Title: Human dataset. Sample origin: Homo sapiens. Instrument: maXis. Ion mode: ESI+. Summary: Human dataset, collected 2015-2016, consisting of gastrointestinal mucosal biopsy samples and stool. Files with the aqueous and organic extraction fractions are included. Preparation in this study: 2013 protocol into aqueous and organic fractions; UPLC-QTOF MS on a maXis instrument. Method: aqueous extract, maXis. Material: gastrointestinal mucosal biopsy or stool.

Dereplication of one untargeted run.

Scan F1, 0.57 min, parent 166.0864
91.054(5) = C7H7+ (C2H5NO2 lost), 92.059(1), 93.069(6) = C7H9+ (C2H3NO2 lost), 102.047(3), 103.054(90) = C8H7+ (CH5NO2 lost), 104.058(10), 105.071(1), 107.048(2), 117.057(1), 118.065(2), 119.072(4), 120.081(100), 121.084(14)
Assignment: Ion formula C9H12NO2+; adduct and structure open. Class: Carboxylic acids and derivatives. Estimated probability 1.00.

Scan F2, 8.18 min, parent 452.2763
98.987(9), 104.105(19), 117.064(8), 124.999(15) = C2H6O4P+, 131.113(9), 137.131(8) = C10H17+, 139.114(8), 142.096(7), 147.115(8) = C11H15+, 151.145(9), 155.009(10), 173.015(10), 181.023(12), 184.072(19) = C5H15NO4P+, 186.087(9), 219.204(10), 228.201(9), 237.220(10) = C16H29O+, 240.095(9), 280.263(18) = C18H34NO+ (C3H9O6P lost), 293.258(8), 311.256(100) = C19H35O3+ (C2H8NO4P lost), 312.260(12), 338.040(9), 341.308(8), 371.291(10), 376.139(8), 377.748(8)
Assignment: Ion formula C21H43NO7P+; adduct and structure open. Class: Glycerophospholipids. Estimated probability 0.99.

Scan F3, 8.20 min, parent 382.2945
97.107(12), 107.085(22) = C8H11+, 109.099(17), 119.085(24) = C9H11+, 121.100(26) = C9H13+, 131.081(29), 133.100(19) = C10H13+, 135.114(47), 145.101(33) = C11H13+, 149.132(23) = C11H17+, 159.115(15) = C12H15+, 161.134(15), 165.127(18) = C11H17O+, 175.038(13), 194.999(13), 201.165(18) = C15H21+ (C7H19NO4 lost), 203.139(12), 223.164(13), 235.158(12), 263.200(15) = C17H27O2+ (C5H13NO2 lost), 287.239(23) = C20H31O+ (C2H9NO3 lost), 311.240(34), 318.283(15), 329.249(100) = C22H33O2+ (2 H2O + NH3 lost), 330.249(25), 346.266(14), 347.256(27) = C22H35O3+ (H2O + NH3 lost), 348.262(12)
Assignment: C22H40NO4+; most likely C22H36O4 as [M+NH4]+. No structure assigned. Estimated probability 0.92.
Ranked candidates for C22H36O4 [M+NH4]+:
Ciprostene (calcium salt), CCCCCC(O)C=CC1C(O)CC2(C)CC(=CCCCC(=O)O)CC12 0.30
O=C(O)CCCCCCC1C(=O)CCC1C=CC(O)CC1CCCCC1 0.13
Bis-nor-chenodeoxycholic-acid, CC(C(=O)O)C1CCC2C3C(O)CC4CC(O)CCC4(C)C3CCC12C 0.05
other 0.52

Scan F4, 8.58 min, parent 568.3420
86.097(3) = C5H12N+, 91.055(3) = C7H7+, 98.988(3), 104.108(25) = C5H14NO+, 105.110(3), 110.078(3), 125.000(9) = C2H6O4P+, 125.098(3), 125.998(3), 129.055(4), 145.119(3), 166.061(6) = C5H13NO3P+, 184.074(100), 185.076(10), 186.082(3), 239.990(3), 255.209(3), 258.121(5), 262.865(3), 289.027(3), 385.104(3), 385.280(4), 440.760(3), 507.253(12), 511.155(4), 550.332(6) = C30H49NO6P+ (H2O lost), 551.335(6), 568.341(22) = C30H51NO7P+ (precursor)
Assignment: Level 3: C30H50NO7P | [M+H]+ | LPC 22:6 or isomer.

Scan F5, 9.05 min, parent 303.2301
91.053(37) = C7H7+, 105.071(48) = C8H9+ (C12H22O2 lost), 107.087(32), 117.070(100) = C9H9+ (C11H22O2 lost), 119.086(30) = C9H11+ (C11H20O2 lost), 121.100(28) = C9H13+ (C11H18O2 lost), 128.060(23), 129.070(37) = C10H9+ (C10H22O2 lost), 131.085(78) = C10H11+ (C10H20O2 lost), 135.081(30) = C9H11O+ (C11H20O lost), 141.068(27) = C11H9+ (C9H22O2 lost), 142.078(25), 145.072(32), 145.100(60) = C11H13+ (C9H18O2 lost), 146.107(41), 149.096(29) = C10H13O+ (C10H18O lost), 157.102(29) = C12H13+ (C8H18O2 lost), 159.117(32) = C12H15+ (C8H16O2 lost), 173.098(22), 175.147(31) = C13H19+ (C7H12O2 lost), 187.152(20), 189.163(21) = C14H21+ (C6H10O2 lost), 201.124(25), 201.161(20), 213.161(24), 233.146(32), 257.188(22) = C18H25O+ (C2H6O lost), 303.232(36) = C20H31O2+ (precursor)
Assignment: Ion formula C20H31O2+; adduct and structure open. Estimated probability 1.00.

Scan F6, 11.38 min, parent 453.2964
77.928(2), 95.085(4) = C7H11+, 109.103(7), 112.999(54) = CH6O4P+, 114.003(3), 115.001(3), 123.116(2), 135.114(2), 139.018(2), 153.124(2), 163.148(4) = C12H19+, 169.025(99) = C4H10O5P+, 170.025(4), 171.030(2), 187.038(14), 247.240(2), 256.076(2), 265.254(2), 266.247(2), 267.268(2), 285.274(4), 303.290(2), 339.286(13), 340.288(7), 341.302(100) = C21H41O3+ (CH5O4P lost), 342.306(19), 343.215(2), 343.307(5)
Assignment: C22H46O7P+; most likely C22H45O7P as [M+H]+. No structure assigned. Class: Glycerophospholipids. Estimated probability 0.97.
Ranked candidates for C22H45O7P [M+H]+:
CCCCCCCCCCCCCCCCCC(=O)OCC(O)COP(=O)(O)OC 0.52
CCCCCCCCCCCCCCCCCC(=O)OC(CO)COP(=O)(O)OC (in silico) 0.03
other 0.45
